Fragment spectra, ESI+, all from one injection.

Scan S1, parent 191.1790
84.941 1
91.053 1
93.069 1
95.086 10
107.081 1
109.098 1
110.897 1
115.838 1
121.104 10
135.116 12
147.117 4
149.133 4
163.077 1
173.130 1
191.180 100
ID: Ion formula C14H23+; adduct and structure open. Retention 450 s.
Fragment ions: 191.180: C14H23+ precursor; 149.133: C11H17+ (C3H6 lost); 147.117: C11H15+ (C3H8 lost); 135.116: C10H15+ (C4H8 lost); 95.086: C7H11+ (C7H12 lost); 93.069: C7H9+ (C7H14 lost); 91.053: C7H7+

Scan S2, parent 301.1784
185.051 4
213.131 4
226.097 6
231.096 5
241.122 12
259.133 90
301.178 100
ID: Ion C19H25O3+, likely [M+H]+ of C19H24O3; structure open. Class: Prenol lipids. Retention 364 s.
Ranked candidates for C19H24O3 [M+H]+: Sageone, CC(C)c1cc2c(c(O)c1O)C1=C(CC2)C(C)(C)CCC1=O: 28%; CC(C)C1=C(O)C(=O)C2=C(C=C3C(C)(C)CCCC32C)C1=O: 5%; CC(C)C1=C(O)C2=C(C(=O)C1=O)C1CCCC(C)(C)C1C=C2: 4%; none of these: 63%
Fragment ions: 301.178: C19H25O3+ precursor; 259.133: C16H19O3+ (C3H6 lost); 241.122: C16H17O2+ (C3H8O lost)

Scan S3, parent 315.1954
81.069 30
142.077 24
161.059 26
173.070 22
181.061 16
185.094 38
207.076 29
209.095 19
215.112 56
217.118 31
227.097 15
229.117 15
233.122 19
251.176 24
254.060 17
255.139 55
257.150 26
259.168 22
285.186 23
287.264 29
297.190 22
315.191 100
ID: Unassigned. Retention 359 s.

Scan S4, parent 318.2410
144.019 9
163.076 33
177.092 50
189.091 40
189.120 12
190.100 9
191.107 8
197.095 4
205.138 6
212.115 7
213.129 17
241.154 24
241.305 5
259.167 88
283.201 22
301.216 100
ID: Ion formula C20H32NO2+; adduct and structure open. Retention 425 s.
Fragment ions: 301.216: C20H29O2+ (NH3 lost); 191.107: C12H15O2+; 189.091: C12H13O2+; 177.092: C11H13O2+; 163.076: C10H11O2+

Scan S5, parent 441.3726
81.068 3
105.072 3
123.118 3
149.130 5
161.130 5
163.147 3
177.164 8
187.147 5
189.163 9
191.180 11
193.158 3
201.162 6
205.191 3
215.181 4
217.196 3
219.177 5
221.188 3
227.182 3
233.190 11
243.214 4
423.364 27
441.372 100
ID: Ion formula C30H49O2+; adduct and structure open. Retention 406 s.
Ranked candidates for C30H48O2 [M+H]+: allobetulone, CC1(C)CCC23CCC4(C)C(CCC5C6(C)CCC(=O)C(C)(C)C6CCC54C)C2C1OC3: 7%; Soyaspongenol C, CC1(C)C=CC2(C)CCC3(C)C(=CCC4C5(C)CCC(O)C(C)(CO)C5CCC43C)C2C1: 5%; 22-Hydoxy-2-hopen-1-one, CC(C)(O)C1CCC2(C)C1CCC1(C)C2CCC2C3(C)C(=O)C=CC(C)(C)C3CCC21C: 5%; Betulinaldehyde, C=C(C)C1CCC2(C=O)CCC3(C)C(CCC4C5(C)CCC(O)C(C)(C)C5CCC43C)C12: 5%; C=C(C)C1CCC2(C)CCC3(C)C(CCC4C5(C)CC(O)C(=O)C(C)(C)C5CCC43C)C12: 3%; none of these: 75%
Fragment ions: 441.372: C30H49O2+ precursor; 423.364: C30H47O+ (H2O lost); 233.190: C16H25O+; 217.196: C16H25+; 215.181: C16H23+; 201.162: C15H21+; 193.158: C13H21O+; 191.180: C14H23+; 189.163: C14H21+; 187.147: C14H19+; 177.164: C13H21+; 163.147: C12H19+; 123.118: C9H15+

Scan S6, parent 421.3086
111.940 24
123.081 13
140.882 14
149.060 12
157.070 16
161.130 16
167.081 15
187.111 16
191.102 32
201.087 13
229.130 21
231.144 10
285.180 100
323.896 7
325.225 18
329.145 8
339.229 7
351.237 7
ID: Unassigned. Retention 494 s.

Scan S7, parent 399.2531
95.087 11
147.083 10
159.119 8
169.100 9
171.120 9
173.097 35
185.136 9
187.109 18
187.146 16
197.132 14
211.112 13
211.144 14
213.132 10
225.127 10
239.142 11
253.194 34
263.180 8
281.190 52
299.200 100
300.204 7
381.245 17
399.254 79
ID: Ion formula C25H35O4+; adduct and structure open. Retention 346 s.
Ranked candidates for C25H36O5 [M+H-H2O]+: vibsanin B, CC(C)=CCCC1(C)C=CC(OC(=O)C=C(C)C)C(C)(O)C=CC(=O)C(CO)=CC1: 10%; none of these: 90%
Fragment ions: 399.254: C25H35O4+ precursor; 299.200: C20H27O2+; 281.190: C20H25O+; 263.180: C20H23+; 253.194: C19H25+; 239.142: C17H19O+; 225.127: C16H17O+; 211.112: C15H15O+; 197.132: C15H17+; 173.097: C12H13O+; 169.100: C13H13+

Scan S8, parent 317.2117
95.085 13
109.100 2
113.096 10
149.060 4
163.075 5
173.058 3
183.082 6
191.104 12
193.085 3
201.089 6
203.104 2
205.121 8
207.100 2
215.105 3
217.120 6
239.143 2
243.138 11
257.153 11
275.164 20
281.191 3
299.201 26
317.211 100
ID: Ion formula C20H29O3+; adduct and structure open. Retention 389 s.
Fragment ions: 317.211: C20H29O3+ precursor; 299.201: C20H27O2+ (H2O lost); 281.191: C20H25O+ (2 H2O lost); 275.164: C17H23O3+ (C3H6 lost); 257.153: C17H21O2+ (C3H8O lost); 243.138: C16H19O2+ (C4H10O lost); 239.143: C17H19O+ (C3H10O2 lost); 217.120: C14H17O2+; 215.105: C14H15O2+; 207.100: C12H15O3+; 205.121: C13H17O2+; 193.085: C11H13O3+; 163.075: C10H11O2+; 149.060: C9H9O2+; 113.096: C7H13O+; 95.085: C7H11+

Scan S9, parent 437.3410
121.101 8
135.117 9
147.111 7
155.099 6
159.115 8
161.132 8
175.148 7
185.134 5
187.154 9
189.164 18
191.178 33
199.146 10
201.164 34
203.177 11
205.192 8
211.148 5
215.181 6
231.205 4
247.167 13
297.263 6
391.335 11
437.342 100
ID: Ion formula C30H45O2+; adduct and structure open. Retention 406 s.
Fragment ions: 437.342: C30H45O2+ precursor; 391.335: C29H43+ (CH2O2 lost); 247.167: C16H23O2+; 211.148: C16H19+; 201.164: C15H21+; 199.146: C15H19+; 191.178: C14H23+; 189.164: C14H21+; 175.148: C13H19+; 161.132: C12H17+; 135.117: C10H15+; 121.101: C9H13+

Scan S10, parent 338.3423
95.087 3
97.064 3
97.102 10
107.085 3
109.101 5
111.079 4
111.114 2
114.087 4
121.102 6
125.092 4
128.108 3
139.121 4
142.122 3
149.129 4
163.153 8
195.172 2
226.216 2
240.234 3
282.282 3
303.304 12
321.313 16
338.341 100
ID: Ion formula C22H44NO+; adduct and structure open. Retention 502 s.
Fragment ions: 338.341: C22H44NO+ precursor; 321.313: C22H41O+ (NH3 lost); 303.304: C22H39+ (H2O + NH3 lost); 226.216: C14H28NO+; 142.122: C8H16NO+; 128.108: C7H14NO+; 121.102: C9H13+; 109.101: C8H13+; 107.085: C8H11+; 97.102: C7H13+; 97.064: C6H9O+; 95.087: C7H11+

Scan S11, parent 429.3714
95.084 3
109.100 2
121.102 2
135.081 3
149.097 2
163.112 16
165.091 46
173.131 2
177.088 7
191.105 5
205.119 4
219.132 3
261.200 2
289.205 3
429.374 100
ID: Ion formula C29H49O2+; adduct and structure open. Class: Prenol lipids. Retention 540 s.
Ranked candidates for C29H48O2 [M+H]+: Cc1c(C)c2c(c(C)c1O)CCC(C)(C=CCC(C)CCCC(C)CCCC(C)C)O2: 26%; none of these: 74%
Fragment ions: 429.374: C29H49O2+ precursor; 191.105: C12H15O2+; 173.131: C13H17+; 165.091: C10H13O2+; 163.112: C11H15O+; 149.097: C10H13O+; 135.081: C9H11O+; 121.102: C9H13+; 109.100: C8H13+; 95.084: C7H11+

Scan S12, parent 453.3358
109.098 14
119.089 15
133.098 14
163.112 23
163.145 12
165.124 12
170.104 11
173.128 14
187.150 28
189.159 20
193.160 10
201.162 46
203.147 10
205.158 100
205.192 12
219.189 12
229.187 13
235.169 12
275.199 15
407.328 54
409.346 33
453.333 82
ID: Ion formula C30H45O3+; adduct and structure open. Class: Prenol lipids. Retention 359 s.
Fragment ions: 453.333: C30H45O3+ precursor; 409.346: C29H45O+ (CO2 lost); 407.328: C29H43O+ (CH2O2 lost); 275.199: C18H27O2+; 235.169: C15H23O2+; 205.158: C14H21O+; 201.162: C15H21+; 163.112: C11H15O+

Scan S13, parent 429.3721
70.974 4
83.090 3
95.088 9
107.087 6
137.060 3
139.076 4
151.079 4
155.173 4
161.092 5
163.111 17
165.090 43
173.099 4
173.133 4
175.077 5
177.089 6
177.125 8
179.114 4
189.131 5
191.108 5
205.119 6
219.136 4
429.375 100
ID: Ion formula C29H49O2+; adduct and structure open. Retention 572 s.
Fragment ions: 429.375: C29H49O2+ precursor; 219.136: C14H19O2+; 191.108: C12H15O2+; 177.089: C11H13O2+; 175.077: C11H11O2+; 173.133: C13H17+; 165.090: C10H13O2+; 163.111: C11H15O+; 139.076: C8H11O2+; 137.060: C8H9O2+

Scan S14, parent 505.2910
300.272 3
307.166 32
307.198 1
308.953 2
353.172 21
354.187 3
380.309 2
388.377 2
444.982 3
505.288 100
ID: No confident match or formula. Retention 431 s.

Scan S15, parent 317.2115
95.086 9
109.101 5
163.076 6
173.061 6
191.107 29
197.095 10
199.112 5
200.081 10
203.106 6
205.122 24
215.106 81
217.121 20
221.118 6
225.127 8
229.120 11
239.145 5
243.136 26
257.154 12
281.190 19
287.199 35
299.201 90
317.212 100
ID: Ion formula probably C20H29O3+. Retention 344 s.
Fragment ions: 317.212: C20H29O3+ precursor; 299.201: C20H27O2+ (H2O lost); 287.199: C19H27O2+ (CH2O lost); 281.190: C20H25O+ (2 H2O lost); 257.154: C17H21O2+ (C3H8O lost); 243.136: C16H19O2+ (C4H10O lost); 239.145: C17H19O+ (C3H10O2 lost); 229.120: C15H17O2+ (C5H12O lost); 221.118: C13H17O3+ (C7H12 lost); 217.121: C14H17O2+; 215.106: C14H15O2+; 205.122: C13H17O2+; 203.106: C13H15O2+; 199.112: C14H15O+; 191.107: C12H15O2+; 163.076: C10H11O2+; 109.101: C8H13+; 95.086: C7H11+

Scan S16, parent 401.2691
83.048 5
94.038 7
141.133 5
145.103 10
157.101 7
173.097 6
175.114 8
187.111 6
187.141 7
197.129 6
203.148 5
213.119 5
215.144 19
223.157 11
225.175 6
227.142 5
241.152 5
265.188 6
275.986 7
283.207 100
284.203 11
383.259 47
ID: Ion formula C25H37O4+; adduct and structure open. Retention 371 s.
Fragment ions: 383.259: C25H35O3+ (H2O lost); 283.207: C20H27O+; 227.142: C16H19O+; 215.144: C15H19O+; 187.111: C13H15O+; 173.097: C12H13O+; 157.101: C12H13+; 83.048: C5H7O+

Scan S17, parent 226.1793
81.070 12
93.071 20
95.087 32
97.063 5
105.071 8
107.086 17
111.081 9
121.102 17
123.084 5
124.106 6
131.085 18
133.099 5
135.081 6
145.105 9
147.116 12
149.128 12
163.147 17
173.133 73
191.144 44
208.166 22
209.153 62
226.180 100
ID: Ion formula C13H24NO2+; adduct and structure open. Retention 450 s.
Fragment ions: 226.180: C13H24NO2+ precursor; 209.153: C13H21O2+ (NH3 lost); 191.144: C13H19O+ (H2O + NH3 lost); 173.133: C13H17+ (2 H2O + NH3 lost); 163.147: C12H19+ (CH5NO2 lost); 147.116: C11H15+ (C2H9NO2 lost); 131.085: C10H11+ (C3H13NO2 lost); 121.102: C9H13+; 111.081: C7H11O+; 107.086: C8H11+; 105.071: C8H9+; 95.087: C7H11+; 81.070: C6H9+

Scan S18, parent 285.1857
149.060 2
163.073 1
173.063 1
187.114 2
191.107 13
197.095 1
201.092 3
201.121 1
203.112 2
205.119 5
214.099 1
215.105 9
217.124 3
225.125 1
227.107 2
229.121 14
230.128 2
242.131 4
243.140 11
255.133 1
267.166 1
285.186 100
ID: Ion formula C19H25O2+; adduct and structure open. Retention 405 s.
Ranked candidates for C19H24O2 [M+H]+: CC(C)C1=CC2=C(C(=O)C1=O)C1(C)CCCC(C)(C)C1=C2: 8%; CC(C)c1cc2c3c4c(oc3c1O)CCC(C)(C)C4CC2: 4%; none of these: 88%
Fragment ions: 285.186: C19H25O2+ precursor; 229.121: C15H17O2+ (C4H8 lost); 227.107: C15H15O2+ (C4H10 lost); 225.125: C16H17O+ (C3H8O lost); 215.105: C14H15O2+ (C5H10 lost); 201.092: C13H13O2+ (C6H12 lost); 197.095: C14H13O+ (C5H12O lost); 191.107: C12H15O2+ (C7H10 lost); 149.060: C9H9O2+

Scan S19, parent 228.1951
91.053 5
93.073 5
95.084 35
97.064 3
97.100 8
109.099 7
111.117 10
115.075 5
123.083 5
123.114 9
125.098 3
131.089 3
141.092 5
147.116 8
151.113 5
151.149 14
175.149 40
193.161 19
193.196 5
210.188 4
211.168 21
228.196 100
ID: Ion formula C13H26NO2+; adduct and structure open. Retention 456 s.
Fragment ions: 228.196: C13H26NO2+ precursor; 211.168: C13H23O2+ (NH3 lost); 175.149: C13H19+ (2 H2O + NH3 lost); 151.149: C11H19+ (C2H7NO2 lost); 147.116: C11H15+ (C2H11NO2 lost); 141.092: C8H13O2+ (C5H13N lost); 115.075: C6H11O2+; 111.117: C8H15+; 97.100: C7H13+; 97.064: C6H9O+; 95.084: C7H11+; 91.053: C7H7+

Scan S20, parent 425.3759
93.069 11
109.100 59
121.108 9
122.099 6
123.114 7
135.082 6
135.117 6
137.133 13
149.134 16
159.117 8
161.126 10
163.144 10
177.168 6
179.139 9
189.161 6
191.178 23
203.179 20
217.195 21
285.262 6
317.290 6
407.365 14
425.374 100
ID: Ion formula C30H49O+; adduct and structure open. Retention 383 s.
Ranked candidates for C30H52O3 [M+H-2H2O]+: Protopanaxadiol, CC(C)=CCCC(C)(O)C1CCC2(C)C1C(O)CC1C3(C)CCC(O)C(C)(C)C3CCC12C: 11%; none of these: 89%
Fragment ions: 425.374: C30H49O+ precursor; 407.365: C30H47+ (H2O lost); 217.195: C16H25+; 203.179: C15H23+; 191.178: C14H23+; 159.117: C12H15+; 149.134: C11H17+; 137.133: C10H17+; 135.117: C10H15+; 109.100: C8H13+; 93.069: C7H9+

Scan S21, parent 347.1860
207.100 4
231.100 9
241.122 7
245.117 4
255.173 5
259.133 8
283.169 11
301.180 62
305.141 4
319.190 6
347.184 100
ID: Ion C20H27O5+, likely [M+H]+ of C20H26O5; structure open. Retention 350 s.
Fragment ions: 347.184: C20H27O5+ precursor; 319.190: C19H27O4+ (CO lost); 301.180: C19H25O3+ (CH2O2 lost); 283.169: C19H23O2+ (CH2O2 + H2O lost); 259.133: C16H19O3+ (C4H8O2 lost); 255.173: C18H23O+ (C2H4O4 lost); 245.117: C15H17O3+; 241.122: C16H17O2+; 231.100: C14H15O3+; 207.100: C12H15O3+

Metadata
Sample origin: Rosmarinus officinalis
Acquired on: Maxis II qTOF
Study design: 3D molecular cartography of a rosemary plant, mapping metabolite distribution across plant zones and organs (leaf, stem, flower). Samples were taken from numbered zones of one plant, with solvent blanks included.
Setting: plant zone 2
Material: leaf
Method: Maxis II qTOF
Dataset: Rosmarinus officinalis - Rosemary plant - 3D molecular cartography
Repository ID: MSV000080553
